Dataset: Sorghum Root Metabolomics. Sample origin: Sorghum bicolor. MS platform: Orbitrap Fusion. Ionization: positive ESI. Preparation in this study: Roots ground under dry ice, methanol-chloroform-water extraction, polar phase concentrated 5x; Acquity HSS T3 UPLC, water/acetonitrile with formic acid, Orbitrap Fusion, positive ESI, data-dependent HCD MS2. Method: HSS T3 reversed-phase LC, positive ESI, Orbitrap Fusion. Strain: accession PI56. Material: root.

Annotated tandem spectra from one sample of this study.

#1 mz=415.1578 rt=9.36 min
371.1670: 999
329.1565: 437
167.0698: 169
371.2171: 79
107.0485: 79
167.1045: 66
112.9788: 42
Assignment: C17H28NaO10+; most likely C17H28O10 as [M+Na]+. No structure assigned.
Assigned peaks: 107.0485 C7H7O+; 167.0698 C9H11O3+; 167.1045 C8H16NaO2+; 329.1565 C14H26NaO7+; 371.1670 C16H28NaO8+

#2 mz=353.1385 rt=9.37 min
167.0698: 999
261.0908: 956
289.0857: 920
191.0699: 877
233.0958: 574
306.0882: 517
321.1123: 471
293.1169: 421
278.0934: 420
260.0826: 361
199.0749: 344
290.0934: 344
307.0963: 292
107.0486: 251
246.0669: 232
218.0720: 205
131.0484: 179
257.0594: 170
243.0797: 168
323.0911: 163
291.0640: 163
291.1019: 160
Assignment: Ion formula C21H21O5+; adduct and structure open.
Assigned peaks: 107.0486 C7H7O+; 131.0484 C9H7O+; 167.0698 C9H11O3+; 191.0699 C11H11O3+; 199.0749 C13H11O2+; 218.0720 C16H10O+•; 233.0958 C17H13O+; 243.0797 C18H11O+; 246.0669 C17H10O2+•; 260.0826 C18H12O2+•; 261.0908 C18H13O2+; 278.0934 C18H14O3+•; 289.0857 C19H13O3+; 290.0934 C19H14O3+•; 291.0640 C18H11O4+; 293.1169 C19H17O3+; 306.0882 C19H14O4+•

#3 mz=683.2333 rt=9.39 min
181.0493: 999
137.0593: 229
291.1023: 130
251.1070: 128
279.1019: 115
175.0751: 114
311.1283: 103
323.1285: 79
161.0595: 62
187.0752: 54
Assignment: Ion formula C35H39O14+; adduct and structure open.
Assigned peaks: 137.0593 C8H9O2+; 161.0595 C10H9O2+; 175.0751 C11H11O2+; 181.0493 C9H9O4+; 187.0752 C12H11O2+

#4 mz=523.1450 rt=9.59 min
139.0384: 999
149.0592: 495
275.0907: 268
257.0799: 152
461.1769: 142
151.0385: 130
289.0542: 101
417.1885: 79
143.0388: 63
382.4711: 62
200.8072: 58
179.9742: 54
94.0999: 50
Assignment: C24H27O13+; most likely C24H26O13 as [M+H]+. No structure assigned. Class: Flavonoids.
Assigned peaks: 139.0384 C7H7O3+; 149.0592 C9H9O2+; 151.0385 C8H7O3+; 257.0799 C15H13O4+; 275.0907 C15H15O5+; 289.0542 C11H13O9+
Chance of each structure for C24H26O13 [M+H]+: O=C(O)CC(=O)OCC1OC(Oc2cc(O)c3c(c2)OC(c2ccc(O)cc2)C(O)C3)C(O)C(O)C1O (in silico) (0.13); O=C(O)CC(=O)OCC1OC(OC2Cc3c(O)cc(O)cc3OC2c2ccc(O)cc2)C(O)C(O)C1O (in silico) (0.04); something else (0.83)

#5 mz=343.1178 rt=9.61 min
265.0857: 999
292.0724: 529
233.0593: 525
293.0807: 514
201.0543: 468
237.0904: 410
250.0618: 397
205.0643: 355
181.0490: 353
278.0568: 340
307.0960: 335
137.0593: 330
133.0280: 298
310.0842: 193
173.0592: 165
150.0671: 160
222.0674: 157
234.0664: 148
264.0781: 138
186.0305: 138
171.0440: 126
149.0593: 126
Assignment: C19H19O6+; most likely C19H18O6 as [M+H]+. No structure assigned.
Assigned peaks: 133.0280 C8H5O2+; 137.0593 C8H9O2+; 149.0593 C9H9O2+; 150.0671 C9H10O2+•; 171.0440 C11H7O2+; 173.0592 C11H9O2+; 181.0490 C9H9O4+; 186.0305 C11H6O3+•; 201.0543 C12H9O3+; 205.0643 C15H9O+; 222.0674 C15H10O2+•; 233.0593 C16H9O2+; 234.0664 C16H10O2+•; 237.0904 C16H13O2+; 250.0618 C16H10O3+•; 265.0857 C17H13O3+; 278.0568 C17H10O4+•; 292.0724 C18H12O4+•; 307.0960 C19H15O4+
Chance of each structure for C19H18O6 [M+H]+: Decarboxylated 8,5'-diferulic acid, COc1cc(C=Cc2cc(C=CC(=O)O)cc(OC)c2O)ccc1O (0.14); COc1cc(C=Cc2cc(O)c(OC)cc2C=CC(=O)O)ccc1O (0.08); something else (0.78)

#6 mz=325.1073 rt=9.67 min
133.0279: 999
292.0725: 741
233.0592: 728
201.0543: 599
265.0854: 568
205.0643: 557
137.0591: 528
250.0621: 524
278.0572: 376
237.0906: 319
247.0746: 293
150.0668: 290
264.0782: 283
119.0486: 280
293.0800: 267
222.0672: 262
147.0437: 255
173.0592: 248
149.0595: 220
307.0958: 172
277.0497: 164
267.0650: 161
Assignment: Ion formula C19H17O5+; adduct and structure open.
Assigned peaks: 119.0486 C8H7O+; 133.0279 C8H5O2+; 137.0591 C8H9O2+; 147.0437 C9H7O2+; 149.0595 C9H9O2+; 150.0668 C9H10O2+•; 173.0592 C11H9O2+; 201.0543 C12H9O3+; 205.0643 C15H9O+; 222.0672 C15H10O2+•; 233.0592 C16H9O2+; 237.0906 C16H13O2+; 247.0746 C17H11O2+; 250.0621 C16H10O3+•; 265.0854 C17H13O3+; 267.0650 C16H11O4+; 278.0572 C17H10O4+•; 292.0725 C18H12O4+•; 293.0800 C18H13O4+; 307.0958 C19H15O4+

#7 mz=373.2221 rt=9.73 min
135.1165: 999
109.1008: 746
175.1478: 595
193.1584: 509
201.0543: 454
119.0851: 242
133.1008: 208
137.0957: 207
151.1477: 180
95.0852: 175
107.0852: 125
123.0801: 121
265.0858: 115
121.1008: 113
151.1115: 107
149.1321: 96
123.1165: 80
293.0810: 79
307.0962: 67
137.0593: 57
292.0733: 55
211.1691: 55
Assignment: C19H33O7+; most likely C19H32O7 as [M+H]+. No structure assigned.
Assigned peaks: 95.0852 C7H11+; 107.0852 C8H11+; 109.1008 C8H13+; 119.0851 C9H11+; 121.1008 C9H13+; 123.0801 C8H11O+; 123.1165 C9H15+; 133.1008 C10H13+; 135.1165 C10H15+; 137.0593 C8H9O2+; 137.0957 C9H13O+; 149.1321 C11H17+; 151.1115 C10H15O+; 151.1477 C11H19+; 175.1478 C13H19+; 193.1584 C13H21O+; 201.0543 C12H9O3+; 211.1691 C13H23O2+

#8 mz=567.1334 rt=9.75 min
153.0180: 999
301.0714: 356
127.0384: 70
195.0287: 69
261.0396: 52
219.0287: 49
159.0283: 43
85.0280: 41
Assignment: Best formula C28H16F2N8O4 as [M+H]+; not identified further.
Assigned peaks: 85.0280 C4H5O2+; 127.0384 C6H7O3+; 153.0180 C7H5O4+

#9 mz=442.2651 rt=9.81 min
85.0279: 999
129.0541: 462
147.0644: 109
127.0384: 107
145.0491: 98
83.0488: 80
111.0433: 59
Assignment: C19H40NO10+; most likely C19H36O10 as [M+NH4]+. No structure assigned.
Assigned peaks: 83.0488 C5H7O+; 85.0279 C4H5O2+; 111.0433 C6H7O2+; 127.0384 C6H7O3+; 129.0541 C6H9O3+; 145.0491 C6H9O4+; 147.0644 C6H11O4+

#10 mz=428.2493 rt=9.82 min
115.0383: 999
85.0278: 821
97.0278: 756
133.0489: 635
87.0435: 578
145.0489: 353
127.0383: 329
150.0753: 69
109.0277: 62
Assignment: C18H38NO10+; most likely C18H34O10 as [M+NH4]+. No structure assigned.
Assigned peaks: 85.0278 C4H5O2+; 87.0435 C4H7O2+; 97.0278 C5H5O2+; 109.0277 C6H5O2+; 115.0383 C5H7O3+; 127.0383 C6H7O3+; 133.0489 C5H9O4+; 145.0489 C6H9O4+; 150.0753 C5H12NO4+

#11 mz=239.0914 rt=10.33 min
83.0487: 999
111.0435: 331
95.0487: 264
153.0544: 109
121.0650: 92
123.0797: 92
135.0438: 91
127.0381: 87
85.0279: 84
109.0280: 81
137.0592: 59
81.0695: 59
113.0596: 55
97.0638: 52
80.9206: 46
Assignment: Ion formula C12H15O5+; adduct and structure open.
Assigned peaks: 81.0695 C6H9+; 83.0487 C5H7O+; 85.0279 C4H5O2+; 95.0487 C6H7O+; 97.0638 C6H9O+; 109.0280 C6H5O2+; 111.0435 C6H7O2+; 113.0596 C6H9O2+; 121.0650 C8H9O+; 123.0797 C8H11O+; 127.0381 C6H7O3+; 135.0438 C8H7O2+; 137.0592 C8H9O2+; 153.0544 C8H9O3+

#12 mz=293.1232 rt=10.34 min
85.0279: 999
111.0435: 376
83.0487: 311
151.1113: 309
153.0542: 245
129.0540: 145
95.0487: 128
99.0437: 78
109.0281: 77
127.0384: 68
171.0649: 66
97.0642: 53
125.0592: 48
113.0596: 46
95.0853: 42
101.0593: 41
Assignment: Ion formula C12H21O8+; adduct and structure open.
Assigned peaks: 83.0487 C5H7O+; 85.0279 C4H5O2+; 95.0487 C6H7O+; 95.0853 C7H11+; 97.0642 C6H9O+; 99.0437 C5H7O2+; 101.0593 C5H9O2+; 109.0281 C6H5O2+; 111.0435 C6H7O2+; 113.0596 C6H9O2+; 125.0592 C7H9O2+; 127.0384 C6H7O3+; 129.0540 C6H9O3+; 151.1113 C10H15O+; 153.0542 C8H9O3+; 171.0649 C8H11O4+
Chance of each structure for C12H22O9 [M+H-H2O]+: CC1OC(C2(O)OC(C)C(O)C(O)C2O)C(O)C(O)C1O (0.24); alpha-Rha-(1->2)-Rha, CC1OC(OC2C(O)OC(C)C(O)C2O)C(O)C(O)C1O (0.05); something else (0.71)

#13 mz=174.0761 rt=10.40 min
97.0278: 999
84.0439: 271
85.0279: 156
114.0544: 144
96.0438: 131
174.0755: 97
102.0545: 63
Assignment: Ion formula C7H12NO4+; adduct and structure open.
Assigned peaks: 84.0439 C4H6NO+; 85.0279 C4H5O2+; 96.0438 C5H6NO+; 97.0278 C5H5O2+; 102.0545 C4H8NO2+; 114.0544 C5H8NO2+; 174.0755 precursor

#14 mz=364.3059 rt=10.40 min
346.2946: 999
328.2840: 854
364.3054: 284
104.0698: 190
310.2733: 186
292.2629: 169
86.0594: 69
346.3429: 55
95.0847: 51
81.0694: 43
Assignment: C19H42NO5+; most likely C19H41NO5 as [M+H]+. No structure assigned.
Assigned peaks: 81.0694 C6H9+; 86.0594 C4H8NO+; 95.0847 C7H11+; 104.0698 C4H10NO2+; 292.2629 C19H34NO+; 310.2733 C19H36NO2+; 328.2840 C19H38NO3+; 346.2946 C19H40NO4+; 364.3054 precursor
Chance of each structure for C19H41NO5 [M+H]+: 1-amino-11,15-dimethylheptadeca-2,4,5,13,14-pentol, CCC(C)C(O)C(O)CC(C)CCCCCC(O)C(O)CC(O)CN (0.13); something else (0.87)

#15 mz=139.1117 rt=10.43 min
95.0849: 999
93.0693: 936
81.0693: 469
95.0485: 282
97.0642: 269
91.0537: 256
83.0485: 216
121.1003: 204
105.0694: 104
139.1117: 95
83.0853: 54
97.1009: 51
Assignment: Ion formula C9H15O+; adduct and structure open.
Assigned peaks: 81.0693 C6H9+; 83.0485 C5H7O+; 83.0853 C6H11+; 91.0537 C7H7+; 93.0693 C7H9+; 95.0485 C6H7O+; 95.0849 C7H11+; 97.0642 C6H9O+; 97.1009 C7H13+; 105.0694 C8H9+; 121.1003 C9H13+; 139.1117 precursor

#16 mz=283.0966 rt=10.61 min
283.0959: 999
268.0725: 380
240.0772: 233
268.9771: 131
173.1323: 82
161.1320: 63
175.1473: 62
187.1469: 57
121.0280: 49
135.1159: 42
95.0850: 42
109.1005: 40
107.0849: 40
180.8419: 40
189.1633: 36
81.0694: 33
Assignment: C17H15O4+; most likely C17H14O4 as [M+H]+. No structure assigned. Class: Flavonoids.
Assigned peaks: 81.0694 C6H9+; 121.0280 C7H5O2+; 240.0772 C15H12O3+•; 268.0725 C16H12O4+•; 283.0959 precursor

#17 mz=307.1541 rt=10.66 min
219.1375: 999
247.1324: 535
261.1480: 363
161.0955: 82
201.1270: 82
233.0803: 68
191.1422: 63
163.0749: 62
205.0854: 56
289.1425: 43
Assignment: C17H23O5+; most likely C17H22O5 as [M+H]+. No structure assigned.
Assigned peaks: 161.0955 C11H13O+; 163.0749 C10H11O2+; 191.1422 C13H19O+; 201.1270 C14H17O+; 205.0854 C12H13O3+; 219.1375 C14H19O2+; 233.0803 C13H13O4+; 247.1324 C15H19O3+; 261.1480 C16H21O3+; 289.1425 C17H21O4+

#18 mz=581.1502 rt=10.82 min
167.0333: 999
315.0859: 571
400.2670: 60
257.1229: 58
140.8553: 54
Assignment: Ion formula C26H29O15+; adduct and structure open.
Assigned peaks: 167.0333 C8H7O4+; 315.0859 C17H15O6+

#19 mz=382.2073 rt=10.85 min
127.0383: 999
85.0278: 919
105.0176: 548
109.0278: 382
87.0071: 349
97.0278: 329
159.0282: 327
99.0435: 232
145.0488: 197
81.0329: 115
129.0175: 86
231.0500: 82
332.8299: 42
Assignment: C16H32NO9+; most likely C16H28O9 as [M+NH4]+. No structure assigned.
Assigned peaks: 81.0329 C5H5O+; 85.0278 C4H5O2+; 87.0071 C3H3O3+; 97.0278 C5H5O2+; 99.0435 C5H7O2+; 105.0176 C3H5O4+; 109.0278 C6H5O2+; 127.0383 C6H7O3+; 129.0175 C5H5O4+; 145.0488 C6H9O4+; 159.0282 C6H7O5+

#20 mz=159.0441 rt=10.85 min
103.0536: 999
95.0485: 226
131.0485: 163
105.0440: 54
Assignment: Ion formula C10H7O2+; adduct and structure open.
Assigned peaks: 103.0536 C8H7+; 131.0485 C9H7O+

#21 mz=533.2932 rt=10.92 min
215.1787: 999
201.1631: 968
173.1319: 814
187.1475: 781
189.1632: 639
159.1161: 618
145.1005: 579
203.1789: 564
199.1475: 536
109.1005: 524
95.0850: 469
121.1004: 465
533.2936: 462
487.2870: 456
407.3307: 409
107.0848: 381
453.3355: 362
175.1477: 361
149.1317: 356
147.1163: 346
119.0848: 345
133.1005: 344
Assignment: Level 4: C30H45O6S+.
Assigned peaks: 95.0850 C7H11+; 107.0848 C8H11+; 109.1005 C8H13+; 119.0848 C9H11+; 121.1004 C9H13+; 133.1005 C10H13+; 145.1005 C11H13+; 147.1163 C11H15+; 149.1317 C11H17+; 159.1161 C12H15+; 173.1319 C13H17+; 175.1477 C13H19+; 187.1475 C14H19+; 189.1632 C14H21+; 199.1475 C15H19+; 201.1631 C15H21+; 203.1789 C15H23+; 215.1787 C16H23+; 453.3355 C30H45O3+; 487.2870 C29H43O4S+; 533.2936 precursor

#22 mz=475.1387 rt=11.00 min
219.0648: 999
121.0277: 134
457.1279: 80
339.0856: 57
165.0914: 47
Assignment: Formula only (level 4): ion C18H17F2N10O4+; adduct uncertain.
Assigned peaks: 121.0277 C7H5O2+; 457.1279 C18H15F2N10O3+

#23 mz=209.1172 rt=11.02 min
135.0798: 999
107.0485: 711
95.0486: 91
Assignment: C12H17O3+; most likely C12H16O3 as [M+H]+. No structure assigned. Class: Benzene and substituted derivatives.
Assigned peaks: 95.0486 C6H7O+; 107.0485 C7H7O+; 135.0798 C9H11O+

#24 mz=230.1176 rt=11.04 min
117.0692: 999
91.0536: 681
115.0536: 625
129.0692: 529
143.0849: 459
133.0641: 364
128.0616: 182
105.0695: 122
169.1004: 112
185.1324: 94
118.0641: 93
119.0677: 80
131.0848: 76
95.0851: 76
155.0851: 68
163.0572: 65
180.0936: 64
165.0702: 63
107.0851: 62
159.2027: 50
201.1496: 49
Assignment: Ion formula C14H16NO2+; adduct and structure open.
Assigned peaks: 91.0536 C7H7+; 95.0851 C7H11+; 105.0695 C8H9+; 107.0851 C8H11+; 115.0536 C9H7+; 117.0692 C9H9+; 118.0641 C8H8N+; 128.0616 C10H8+•; 129.0692 C10H9+; 131.0848 C10H11+; 133.0641 C9H9O+; 143.0849 C11H11+; 155.0851 C12H11+; 169.1004 C13H13+

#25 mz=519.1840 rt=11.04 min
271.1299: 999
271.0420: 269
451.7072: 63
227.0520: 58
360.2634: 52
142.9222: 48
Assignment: C24H32NaO11+; most likely C24H32O11 as [M+Na]+. No structure assigned.
Assigned peaks: 227.0520 C8H12NaO6+; 271.0420 C9H12NaO8+; 271.1299 C15H20NaO3+
